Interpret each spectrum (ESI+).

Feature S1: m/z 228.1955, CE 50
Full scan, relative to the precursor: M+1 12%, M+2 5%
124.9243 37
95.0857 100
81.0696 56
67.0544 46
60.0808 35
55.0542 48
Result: Ion formula C13H26NO2+; adduct and structure open. Retention time: 4.7 min.
Peak assignments: 55.0542 C4H7+ loss of C9H19NO2; 67.0544 C5H7+ loss of C8H19NO2; 81.0696 C6H9+ loss of C7H17NO2; 95.0857 C7H11+ loss of C6H15NO2

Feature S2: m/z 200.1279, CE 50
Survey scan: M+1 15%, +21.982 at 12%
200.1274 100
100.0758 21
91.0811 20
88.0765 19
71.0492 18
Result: Ion formula C10H18NO3+; adduct and structure open. Retention time: 4.8 min.
Peak assignments: 71.0492 C4H7O+ loss of C6H11NO2; 88.0765 C4H10NO+ loss of C6H8O2; 100.0758 C5H10NO+ loss of C5H8O2; 200.1274 C10H18NO3+ (precursor)
Chance of each structure for C10H17NO3 [M+H]+: Boc-4-piperidone, CC(C)(C)OC(=O)N1CCC(=O)CC1 (15%); other (85%)

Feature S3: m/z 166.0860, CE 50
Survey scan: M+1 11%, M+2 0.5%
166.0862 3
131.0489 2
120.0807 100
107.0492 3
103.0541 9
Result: [M+H]+, C9H11NO2, NC(Cc1ccccc1)C(=O)O, Phenylalanine [level 2]. Compound class: Carboxylic acids and derivatives. Retention time: 4.8 min.
Peak assignments: 103.0541 C8H7+ loss of CH5NO2; 107.0492 C7H7O+ loss of C2H5NO; 120.0807 C8H10N+ loss of CH2O2; 131.0489 C9H7O+ loss of H2O + NH3; 166.0862 C9H12NO2+ (precursor)

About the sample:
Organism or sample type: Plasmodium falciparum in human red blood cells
Acquired on: Thermo Orbitrap Exploris 240
Run details: dose: 41 µM; material: red blood cells; time: 12 h; strain: PfD7-GFP; health: infected; chromatography: HILIC; Atlantis Premier BEH Z-HILIC (100 x 2.1mm, 1.7um)
Data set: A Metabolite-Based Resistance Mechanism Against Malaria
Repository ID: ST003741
